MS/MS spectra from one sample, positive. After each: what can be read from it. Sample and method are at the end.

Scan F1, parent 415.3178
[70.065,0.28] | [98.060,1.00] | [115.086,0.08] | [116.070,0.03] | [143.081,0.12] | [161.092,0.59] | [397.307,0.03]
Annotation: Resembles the [M+H]+ spectrum of 3-hydroxyhexadecanoyl L-2-aminoadipic acid (CCCCCCCCCCCCCC(O)CC(=O)NC(CCCC(=O)O)C(=O)O, m/z 416.3007); the precursor differs by +HN -O. (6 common, 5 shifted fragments) That gives C22H42N2O5 ([M+H]+). Treat the relationship as a lead only. Eluted at 604 s.
Annotated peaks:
m/z 70.065 C4H8N+
m/z 98.060 C5H8NO+
m/z 115.086 C5H11N2O+
m/z 116.070 C5H10NO2+
m/z 143.081 C6H11N2O2+
m/z 161.092 C6H13N2O3+
m/z 397.307 C22H41N2O4+ (loss of H2O)

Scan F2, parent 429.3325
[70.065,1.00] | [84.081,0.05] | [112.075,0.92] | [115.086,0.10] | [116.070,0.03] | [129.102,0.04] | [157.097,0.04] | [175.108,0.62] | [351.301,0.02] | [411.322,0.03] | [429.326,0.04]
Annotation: Likely formula C23H44N2O5 ([M+H]+, ion C23H45N2O5+). Likely class: Carboxylic acids and derivatives. Estimated probability 0.99. Eluted at 606 s.
Ranked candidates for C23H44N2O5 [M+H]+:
CCCCCCCCCCCCCC(O)CC(=O)NC(CCCNC(C)=O)C(=O)O (in silico): 0.10
CCCCCCCCCCCCCC(O)CC(=O)NCCCC(NC(C)=O)C(=O)O (in silico): 0.05
none of these: 0.85
Annotated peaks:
m/z 70.065 C4H8N+
m/z 84.081 C5H10N+
m/z 112.075 C6H10NO+
m/z 115.086 C5H11N2O+
m/z 157.097 C7H13N2O2+
m/z 175.108 C7H15N2O3+

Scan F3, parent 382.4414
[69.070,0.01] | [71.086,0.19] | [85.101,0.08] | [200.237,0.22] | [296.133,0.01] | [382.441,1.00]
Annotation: Ion formula C26H56N+; adduct and structure open. Likely class: Organonitrogen compounds. Estimated probability 1.00. Eluted at 609 s.
Annotated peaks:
m/z 69.070 C5H9+
m/z 71.086 C5H11+
m/z 85.101 C6H13+
m/z 200.237 C13H30N+
m/z 382.441 C26H56N+ precursor

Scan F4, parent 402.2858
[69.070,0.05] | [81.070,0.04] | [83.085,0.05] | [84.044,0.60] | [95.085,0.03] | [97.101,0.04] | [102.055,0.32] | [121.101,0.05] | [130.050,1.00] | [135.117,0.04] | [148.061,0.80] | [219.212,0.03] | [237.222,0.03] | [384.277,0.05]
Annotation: Ion formula C21H40NO6+; adduct and structure open. Likely class: Carboxylic acids and derivatives. Estimated probability 1.00. Eluted at 610 s.
Annotated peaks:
m/z 69.070 C5H9+
m/z 83.085 C6H11+
m/z 84.044 C4H6NO+
m/z 97.101 C7H13+
m/z 102.055 C4H8NO2+
m/z 121.101 C9H13+
m/z 130.050 C5H8NO3+
m/z 148.061 C5H10NO4+

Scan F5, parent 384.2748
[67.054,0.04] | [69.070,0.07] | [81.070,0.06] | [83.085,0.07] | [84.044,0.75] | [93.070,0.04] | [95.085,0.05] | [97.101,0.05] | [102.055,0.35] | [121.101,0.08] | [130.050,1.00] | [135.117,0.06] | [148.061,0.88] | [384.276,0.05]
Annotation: C21H37NO5, seen as [M+H]+: FA 16:1 amide of glutamic acid. (N-acyl amide). Eluted at 610 s.
Annotated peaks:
m/z 81.070 C6H9+
m/z 83.085 C6H11+
m/z 84.044 C4H6NO+
m/z 93.070 C7H9+
m/z 95.085 C7H11+
m/z 97.101 C7H13+
m/z 102.055 C4H8NO2+
m/z 121.101 C9H13+
m/z 130.050 C5H8NO3+
m/z 135.117 C10H15+
m/z 148.061 C5H10NO4+
m/z 384.276 C21H38NO5+ precursor

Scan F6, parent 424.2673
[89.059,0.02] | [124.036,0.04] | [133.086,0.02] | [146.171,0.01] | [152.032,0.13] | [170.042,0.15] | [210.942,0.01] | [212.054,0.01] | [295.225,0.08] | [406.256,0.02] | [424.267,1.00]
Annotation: Likely formula C21H39NO6 ([M+Na]+, ion C21H39NNaO6+). Likely class: Carboxylic acids and derivatives. Estimated probability 0.99. Eluted at 610 s.
Annotated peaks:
m/z 124.036 C4H7NNaO2+
m/z 152.032 C5H7NNaO3+
m/z 170.042 C5H9NNaO4+
m/z 295.225 C16H32NaO3+
m/z 406.256 C21H37NNaO5+ (loss of H2O)
m/z 424.267 C21H39NNaO6+ precursor

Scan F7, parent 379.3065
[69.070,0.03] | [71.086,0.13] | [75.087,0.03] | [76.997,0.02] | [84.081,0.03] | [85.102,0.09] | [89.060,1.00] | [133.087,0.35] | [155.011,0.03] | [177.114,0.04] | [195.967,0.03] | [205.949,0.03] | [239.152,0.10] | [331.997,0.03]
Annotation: Ion formula C20H43O6+; adduct and structure open. Another ion of the same compound would help confirm this. Estimated probability 0.98. Eluted at 613 s.
Annotated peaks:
m/z 71.086 C5H11+
m/z 85.102 C6H13+
m/z 89.060 C4H9O2+
m/z 133.087 C6H13O3+

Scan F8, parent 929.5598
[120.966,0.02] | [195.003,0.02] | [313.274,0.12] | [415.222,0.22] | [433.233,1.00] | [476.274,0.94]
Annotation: Ion formula C42H88N2NaO14P2+; adduct and structure open. Likely class: Glycerophospholipids. Estimated probability 0.96. Eluted at 616 s.
Annotated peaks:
m/z 476.274 C21H44NNaO7P+

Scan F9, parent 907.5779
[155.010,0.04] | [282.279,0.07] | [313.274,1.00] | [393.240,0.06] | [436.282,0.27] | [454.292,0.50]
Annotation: Ion formula C42H89N2O14P2+; adduct and structure open. Likely class: Glycerophospholipids. Estimated probability 0.99. Eluted at 616 s.
Annotated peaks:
m/z 155.010 C3H8O5P+
m/z 282.279 C18H36NO+
m/z 313.274 C19H37O3+
m/z 454.292 C21H45NO7P+

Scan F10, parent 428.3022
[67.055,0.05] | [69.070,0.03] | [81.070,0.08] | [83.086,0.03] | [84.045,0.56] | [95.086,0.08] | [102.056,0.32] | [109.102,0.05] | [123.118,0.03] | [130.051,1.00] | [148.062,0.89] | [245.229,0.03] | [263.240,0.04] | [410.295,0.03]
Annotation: Likely formula C23H41NO6 ([M+H]+, ion C23H42NO6+). Likely class: Carboxylic acids and derivatives. Estimated probability 0.95. Eluted at 618 s.
Annotated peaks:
m/z 67.055 C5H7+
m/z 81.070 C6H9+
m/z 84.045 C4H6NO+
m/z 95.086 C7H11+
m/z 102.056 C4H8NO2+
m/z 109.102 C8H13+
m/z 130.051 C5H8NO3+

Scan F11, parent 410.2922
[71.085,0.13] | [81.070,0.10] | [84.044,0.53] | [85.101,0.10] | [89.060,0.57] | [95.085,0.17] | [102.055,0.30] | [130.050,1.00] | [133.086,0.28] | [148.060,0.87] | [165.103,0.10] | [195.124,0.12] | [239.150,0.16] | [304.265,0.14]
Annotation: Likely formula C23H39NO5 ([M+H]+, ion C23H40NO5+). Likely class: Carboxylic acids and derivatives. Estimated probability 0.91. Eluted at 619 s.
Annotated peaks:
m/z 71.085 C5H11+
m/z 81.070 C6H9+
m/z 84.044 C4H6NO+
m/z 85.101 C6H13+
m/z 95.085 C7H11+
m/z 102.055 C4H8NO2+
m/z 130.050 C5H8NO3+
m/z 148.060 C5H10NO4+
m/z 239.150 C13H21NO3+•

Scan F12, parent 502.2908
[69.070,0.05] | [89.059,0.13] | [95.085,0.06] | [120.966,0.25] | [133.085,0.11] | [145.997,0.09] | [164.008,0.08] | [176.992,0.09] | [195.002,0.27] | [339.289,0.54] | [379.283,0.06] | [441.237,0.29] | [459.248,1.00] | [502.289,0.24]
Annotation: [M+Na]+ of C23H46NO7P. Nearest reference: LPE 18:1; the fit is partial. The chain is known only by its carbons and double bonds. (lysophosphatidylethanolamine). Eluted at 623 s.
Annotated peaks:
m/z 89.059 C4H9O2+
m/z 95.085 C7H11+
m/z 145.997 C2H6NNaO3P+
m/z 164.008 C2H8NNaO4P+
m/z 176.992 C3H7NaO5P+
m/z 195.002 C3H9NaO6P+
m/z 339.289 C21H39O3+
m/z 379.283 C21H40NaO4+
m/z 441.237 C21H39NaO6P+ (loss of C2H7NO)
m/z 459.248 C21H41NaO7P+ (loss of C2H5N)
m/z 502.289 C23H46NNaO7P+ precursor

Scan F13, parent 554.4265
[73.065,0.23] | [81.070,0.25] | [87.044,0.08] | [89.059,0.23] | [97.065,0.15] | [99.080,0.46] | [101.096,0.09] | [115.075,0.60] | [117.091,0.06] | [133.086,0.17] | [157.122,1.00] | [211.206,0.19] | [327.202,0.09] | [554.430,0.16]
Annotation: Likely formula C28H56O9 ([M+NH4]+, ion C28H60NO9+). Likely class: Organooxygen compounds. Estimated probability 0.99. Eluted at 626 s.
Annotated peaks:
m/z 73.065 C4H9O+
m/z 81.070 C6H9+
m/z 87.044 C4H7O2+
m/z 89.059 C4H9O2+
m/z 97.065 C6H9O+
m/z 99.080 C6H11O+
m/z 101.096 C6H13O+
m/z 115.075 C6H11O2+
m/z 117.091 C6H13O2+
m/z 133.086 C6H13O3+
m/z 157.122 C9H17O2+
m/z 211.206 C14H27O+
m/z 327.202 C14H31O8+
m/z 554.430 C28H60NO9+ precursor

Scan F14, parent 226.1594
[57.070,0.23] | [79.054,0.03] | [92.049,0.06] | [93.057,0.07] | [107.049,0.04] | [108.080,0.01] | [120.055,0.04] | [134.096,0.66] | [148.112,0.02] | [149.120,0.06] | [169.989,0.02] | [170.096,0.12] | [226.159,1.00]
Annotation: Ion formula C16H20N+; adduct and structure open. Likely class: Benzene and substituted derivatives. Estimated probability 1.00. Eluted at 633 s.
Annotated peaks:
m/z 57.070 C4H9+
m/z 79.054 C6H7+
m/z 92.049 C6H6N+
m/z 93.057 C6H7N+•
m/z 134.096 C9H12N+ (loss of C7H8)
m/z 170.096 C12H12N+ (loss of C4H8)
m/z 226.159 C16H20N+ precursor

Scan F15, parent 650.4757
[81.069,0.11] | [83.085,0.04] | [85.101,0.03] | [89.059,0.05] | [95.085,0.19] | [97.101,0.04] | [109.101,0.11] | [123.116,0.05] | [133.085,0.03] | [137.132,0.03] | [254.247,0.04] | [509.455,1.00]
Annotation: Lipid: PE 29:0 (C34H68NO8P, [M+H]+). Eluted at 633 s.
Annotated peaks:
m/z 81.069 C6H9+
m/z 83.085 C6H11+
m/z 95.085 C7H11+
m/z 109.101 C8H13+
m/z 123.116 C9H15+
m/z 509.455 C32H61O4+

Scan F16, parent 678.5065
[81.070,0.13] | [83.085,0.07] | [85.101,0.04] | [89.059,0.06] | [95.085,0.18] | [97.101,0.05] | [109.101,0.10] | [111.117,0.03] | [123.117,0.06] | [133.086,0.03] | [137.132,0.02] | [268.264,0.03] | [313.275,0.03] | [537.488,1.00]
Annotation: Level 3: PE 31:0 | C36H72NO8P | [M+H]+. Only the total of carbons and double bonds is known. Eluted at 633 s.
Annotated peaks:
m/z 81.070 C6H9+
m/z 83.085 C6H11+
m/z 95.085 C7H11+
m/z 97.101 C7H13+
m/z 109.101 C8H13+
m/z 123.117 C9H15+
m/z 537.488 C34H65O4+

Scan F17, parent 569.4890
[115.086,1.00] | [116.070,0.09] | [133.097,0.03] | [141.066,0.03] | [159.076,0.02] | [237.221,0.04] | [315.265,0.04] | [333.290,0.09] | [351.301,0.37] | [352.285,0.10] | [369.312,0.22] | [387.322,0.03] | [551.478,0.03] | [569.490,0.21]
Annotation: Ion formula C33H65N2O5+; adduct and structure open. Likely class: Carboxylic acids and derivatives. Estimated probability 1.00. Eluted at 636 s.
Annotated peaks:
m/z 115.086 C5H11N2O+
m/z 116.070 C5H10NO2+
m/z 237.221 C16H29O+
m/z 315.265 C17H35N2O3+
m/z 351.301 C21H39N2O2+
m/z 352.285 C21H38NO3+
m/z 369.312 C21H41N2O3+
m/z 569.490 C33H65N2O5+ precursor

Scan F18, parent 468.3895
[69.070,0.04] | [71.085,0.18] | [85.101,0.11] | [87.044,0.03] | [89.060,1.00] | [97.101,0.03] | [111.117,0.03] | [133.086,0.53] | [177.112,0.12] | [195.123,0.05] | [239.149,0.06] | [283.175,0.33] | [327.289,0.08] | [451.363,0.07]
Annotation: Likely formula C24H50O7 ([M+NH4]+, ion C24H54NO7+). Likely class: Organooxygen compounds. Estimated probability 0.97. Eluted at 637 s.
Ranked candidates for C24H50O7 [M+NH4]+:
Hexaethylene glycol monododecyl ether, CCCCCCCCCCCCOCCOCCOCCOCCOCCOCCO: 0.56
none of these: 0.44
Annotated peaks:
m/z 71.085 C5H11+
m/z 85.101 C6H13+
m/z 195.123 C8H19O5+
m/z 239.149 C10H23O6+
m/z 283.175 C12H27O7+
m/z 451.363 C24H51O7+ (loss of NH3)

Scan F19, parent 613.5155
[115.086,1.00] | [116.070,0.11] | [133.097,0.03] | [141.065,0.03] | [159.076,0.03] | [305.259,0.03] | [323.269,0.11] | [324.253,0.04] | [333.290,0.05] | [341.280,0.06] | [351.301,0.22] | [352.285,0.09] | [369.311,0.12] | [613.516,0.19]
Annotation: Likely formula C35H68N2O6 ([M+H]+, ion C35H69N2O6+). Likely class: Carboxylic acids and derivatives. Estimated probability 0.97. Eluted at 638 s.
Ranked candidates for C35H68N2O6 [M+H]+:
CCCCCCCCCCCCCC(O)CC(=O)OC(CCCCCCCCCCC)CC(=O)NC(CCCN)C(=O)O (in silico): 0.20
none of these: 0.80
Annotated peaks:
m/z 115.086 C5H11N2O+
m/z 116.070 C5H10NO2+
m/z 323.269 C19H35N2O2+
m/z 324.253 C19H34NO3+
m/z 333.290 C21H37N2O+
m/z 341.280 C19H37N2O3+
m/z 351.301 C21H39N2O2+
m/z 352.285 C21H38NO3+
m/z 369.311 C21H41N2O3+
m/z 613.516 C35H69N2O6+ precursor

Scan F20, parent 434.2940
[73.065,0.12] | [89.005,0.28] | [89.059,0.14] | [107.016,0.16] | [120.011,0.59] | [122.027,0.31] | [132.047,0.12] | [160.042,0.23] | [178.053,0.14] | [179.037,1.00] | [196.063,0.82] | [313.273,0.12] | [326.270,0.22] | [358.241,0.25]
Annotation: Likely formula C22H43NO5S ([M+H]+, ion C22H44NO5S+). Likely class: Carboxylic acids and derivatives. Estimated probability 0.98. Eluted at 639 s.
Ranked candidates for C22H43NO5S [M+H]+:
CCCCCCCCCCCCCCCC(=O)NC(CSCC(O)CO)C(=O)O: 0.50
CCCCCCCCCCCCCCCC(=O)NC(CSC(CO)CO)C(=O)O: 0.09
none of these: 0.41
Annotated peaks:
m/z 73.065 C4H9O+
m/z 89.005 C3H5OS+
m/z 107.016 C3H7O2S+
m/z 120.011 C3H6NO2S+
m/z 122.027 C3H8NO2S+
m/z 132.047 C5H10NOS+
m/z 160.042 C6H10NO2S+
m/z 178.053 C6H12NO3S+
m/z 179.037 C6H11O4S+
m/z 196.063 C6H14NO4S+
m/z 313.273 C19H37O3+
m/z 326.270 C19H36NO3+
m/z 358.241 C19H36NO3S+ (loss of C3H8O2)

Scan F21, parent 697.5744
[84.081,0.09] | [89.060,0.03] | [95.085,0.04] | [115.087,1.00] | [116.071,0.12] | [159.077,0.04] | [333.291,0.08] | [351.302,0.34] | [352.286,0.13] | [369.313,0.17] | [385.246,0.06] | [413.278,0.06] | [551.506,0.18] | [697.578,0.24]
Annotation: Likely formula C40H76N2O7 ([M+H]+, ion C40H77N2O7+). Likely class: Carboxylic acids and derivatives. Estimated probability 0.92. Eluted at 644 s.
Annotated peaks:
m/z 84.081 C5H10N+
m/z 115.087 C5H11N2O+
m/z 116.071 C5H10NO2+
m/z 333.291 C21H37N2O+
m/z 351.302 C21H39N2O2+
m/z 352.286 C21H38NO3+
m/z 369.313 C21H41N2O3+
m/z 551.506 C38H65NO+•
m/z 697.578 C40H77N2O7+ precursor

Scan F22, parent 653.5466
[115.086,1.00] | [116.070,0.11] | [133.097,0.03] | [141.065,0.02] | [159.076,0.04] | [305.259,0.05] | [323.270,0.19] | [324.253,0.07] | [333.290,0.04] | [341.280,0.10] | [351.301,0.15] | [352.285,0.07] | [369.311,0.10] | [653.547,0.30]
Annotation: Likely formula C38H72N2O6 ([M+H]+, ion C38H73N2O6+). Likely class: Carboxylic acids and derivatives. Estimated probability 0.95. Eluted at 645 s.
Ranked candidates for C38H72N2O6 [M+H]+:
CCCCCCCCCCCC(CC(=O)NC(CCCN)C(=O)O)OC(=O)CC(O)CCCCCCCC1CC1CCCCCC (in silico): 0.10
CCCCCCCCCCCC(CC(=O)NC(CCCN)C(=O)O)OC(=O)C(O)CCCCCCCCC1CC1CCCCCC (in silico): 0.05
none of these: 0.85
Annotated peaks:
m/z 115.086 C5H11N2O+
m/z 116.070 C5H10NO2+
m/z 305.259 C19H33N2O+
m/z 323.270 C19H35N2O2+
m/z 324.253 C19H34NO3+
m/z 333.290 C21H37N2O+
m/z 341.280 C19H37N2O3+
m/z 351.301 C21H39N2O2+
m/z 352.285 C21H38NO3+
m/z 369.311 C21H41N2O3+
m/z 653.547 C38H73N2O6+ precursor

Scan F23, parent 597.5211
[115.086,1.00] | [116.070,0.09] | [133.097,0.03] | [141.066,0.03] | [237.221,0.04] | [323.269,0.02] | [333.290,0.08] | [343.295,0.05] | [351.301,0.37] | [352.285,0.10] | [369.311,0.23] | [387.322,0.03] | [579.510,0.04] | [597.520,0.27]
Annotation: Ion formula C35H69N2O5+; adduct and structure open. Likely class: Carboxylic acids and derivatives. Estimated probability 1.00. Eluted at 645 s.
Annotated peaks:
m/z 115.086 C5H11N2O+
m/z 116.070 C5H10NO2+
m/z 237.221 C16H29O+
m/z 343.295 C19H39N2O3+
m/z 351.301 C21H39N2O2+
m/z 352.285 C21H38NO3+
m/z 369.311 C21H41N2O3+
m/z 579.510 C35H67N2O4+ (loss of H2O)
m/z 597.520 C35H69N2O5+ precursor

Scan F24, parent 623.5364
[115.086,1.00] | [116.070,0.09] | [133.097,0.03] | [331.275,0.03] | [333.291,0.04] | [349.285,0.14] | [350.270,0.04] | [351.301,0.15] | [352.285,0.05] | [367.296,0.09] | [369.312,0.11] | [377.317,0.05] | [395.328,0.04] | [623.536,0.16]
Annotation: Ion formula probably C37H71N2O5+. Estimated probability 0.51. Eluted at 646 s.
Annotated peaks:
m/z 115.086 C5H11N2O+
m/z 116.070 C5H10NO2+
m/z 349.285 C21H37N2O2+
m/z 351.301 C21H39N2O2+
m/z 352.285 C21H38NO3+
m/z 367.296 C21H39N2O3+
m/z 369.312 C21H41N2O3+
m/z 377.317 C23H41N2O2+
m/z 623.536 C37H71N2O5+ precursor

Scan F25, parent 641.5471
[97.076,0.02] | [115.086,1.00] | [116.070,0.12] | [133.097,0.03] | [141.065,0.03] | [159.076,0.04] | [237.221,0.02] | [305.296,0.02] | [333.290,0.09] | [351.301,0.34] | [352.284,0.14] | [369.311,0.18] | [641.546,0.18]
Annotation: Likely formula C37H72N2O6 ([M+H]+, ion C37H73N2O6+). Likely class: Carboxylic acids and derivatives. Estimated probability 0.96. Eluted at 648 s.
Ranked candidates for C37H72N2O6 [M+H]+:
CCCCCCCCCCCCCC(O)CC(=O)OC(CCCCCCCCCCCCC)CC(=O)NC(CCCN)C(=O)O (in silico): 0.12
CC(C)CCCCCCCCCCC(O)CC(=O)OC(CCCCCCCCCCC(C)C)CC(=O)NC(CCCN)C(=O)O (in silico): 0.05
none of these: 0.83
Annotated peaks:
m/z 115.086 C5H11N2O+
m/z 116.070 C5H10NO2+
m/z 333.290 C21H37N2O+
m/z 351.301 C21H39N2O2+
m/z 352.284 C21H38NO3+
m/z 369.311 C21H41N2O3+
m/z 641.546 C37H73N2O6+ precursor

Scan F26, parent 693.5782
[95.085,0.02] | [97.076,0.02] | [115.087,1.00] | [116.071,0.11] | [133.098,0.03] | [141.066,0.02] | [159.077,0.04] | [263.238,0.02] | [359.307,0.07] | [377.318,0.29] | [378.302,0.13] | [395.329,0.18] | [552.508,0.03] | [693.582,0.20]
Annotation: Likely formula C41H76N2O6 ([M+H]+, ion C41H77N2O6+). Estimated probability 0.91. Eluted at 648 s.
Annotated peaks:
m/z 115.087 C5H11N2O+
m/z 116.071 C5H10NO2+
m/z 359.307 C23H39N2O+
m/z 377.318 C28H41+
m/z 378.302 C26H38N2+•
m/z 693.582 C41H77N2O6+ precursor

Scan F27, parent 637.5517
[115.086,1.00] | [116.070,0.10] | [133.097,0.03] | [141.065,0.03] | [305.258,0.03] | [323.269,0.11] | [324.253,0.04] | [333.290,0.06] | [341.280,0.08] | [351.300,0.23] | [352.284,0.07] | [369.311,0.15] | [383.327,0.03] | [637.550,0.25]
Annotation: Ion formula C38H73N2O5+; adduct and structure open. Likely class: Carboxylic acids and derivatives. Estimated probability 1.00. Eluted at 651 s.
Annotated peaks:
m/z 115.086 C5H11N2O+
m/z 116.070 C5H10NO2+
m/z 323.269 C19H35N2O2+
m/z 333.290 C21H37N2O+
m/z 341.280 C19H37N2O3+
m/z 351.300 C21H39N2O2+
m/z 352.284 C21H38NO3+
m/z 369.311 C21H41N2O3+
m/z 637.550 C38H73N2O5+ precursor

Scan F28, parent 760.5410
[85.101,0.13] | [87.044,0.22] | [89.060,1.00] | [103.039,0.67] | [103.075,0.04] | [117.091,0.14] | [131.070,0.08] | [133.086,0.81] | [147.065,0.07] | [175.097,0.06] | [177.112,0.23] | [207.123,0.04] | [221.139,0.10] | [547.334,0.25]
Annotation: Likely formula C37H74O14 ([M+NH4]+, ion C37H78NO14+). Estimated probability 0.92. Eluted at 654 s.
Annotated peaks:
m/z 85.101 C6H13+
m/z 87.044 C4H7O2+
m/z 89.060 C4H9O2+
m/z 103.039 C4H7O3+
m/z 103.075 C5H11O2+
m/z 117.091 C6H13O2+
m/z 131.070 C6H11O3+
m/z 133.086 C6H13O3+
m/z 147.065 C6H11O4+
m/z 175.097 C8H15O4+
m/z 177.112 C8H17O4+
m/z 221.139 C10H21O5+
m/z 547.334 C24H51O13+

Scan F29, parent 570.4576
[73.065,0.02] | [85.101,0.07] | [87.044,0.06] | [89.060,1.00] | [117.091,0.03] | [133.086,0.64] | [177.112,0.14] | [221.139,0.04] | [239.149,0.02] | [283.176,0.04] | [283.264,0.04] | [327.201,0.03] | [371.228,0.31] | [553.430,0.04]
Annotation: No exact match. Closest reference: Polidocanol, CCCCCCCCCCCCOCCOCCOCCOCCOCCOCCOCCOCCOCCO ([M+NH4]+ 600.4681), shifted by -30.0106 (-CH2O). (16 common, 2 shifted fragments) Ion C29H64NO9+, neutral C29H60O9. Treat the relationship as a lead only. Eluted at 654 s.
Annotated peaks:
m/z 73.065 C4H9O+
m/z 85.101 C6H13+
m/z 87.044 C4H7O2+
m/z 89.060 C4H9O2+
m/z 117.091 C6H13O2+
m/z 133.086 C6H13O3+
m/z 177.112 C8H17O4+
m/z 221.139 C10H21O5+
m/z 239.149 C10H23O6+
m/z 283.176 C12H27O7+
m/z 327.201 C14H31O8+
m/z 371.228 C16H35O9+
m/z 553.430 C29H61O9+ (loss of NH3)

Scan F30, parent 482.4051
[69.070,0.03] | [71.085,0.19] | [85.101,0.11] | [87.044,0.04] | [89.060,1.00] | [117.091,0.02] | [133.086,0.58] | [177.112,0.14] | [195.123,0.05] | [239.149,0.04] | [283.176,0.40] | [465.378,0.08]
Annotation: Likely formula C25H52O7 ([M+NH4]+, ion C25H56NO7+). Likely class: Organooxygen compounds. Estimated probability 0.90. Eluted at 654 s.
Ranked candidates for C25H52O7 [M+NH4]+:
CCCCCCCCCCCCCOCCOCCOCCOCCOCCOCCO: 0.28
CCCCCCCCCCCC(C)OCCOCCOCCOCCOCCOCCO (in silico): 0.06
none of these: 0.66
Annotated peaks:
m/z 71.085 C5H11+
m/z 85.101 C6H13+
m/z 195.123 C8H19O5+
m/z 239.149 C10H23O6+
m/z 283.176 C12H27O7+
m/z 465.378 C25H53O7+ (loss of NH3)

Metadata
Organism or sample type: Burkholderia
MS platform: Orbitrap ID-X
Preparation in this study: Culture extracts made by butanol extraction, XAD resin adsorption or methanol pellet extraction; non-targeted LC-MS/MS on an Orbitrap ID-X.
Medium: M20
Extract: methanol pellet extraction
Method: Orbitrap ID-X LC-MS/MS
Dataset: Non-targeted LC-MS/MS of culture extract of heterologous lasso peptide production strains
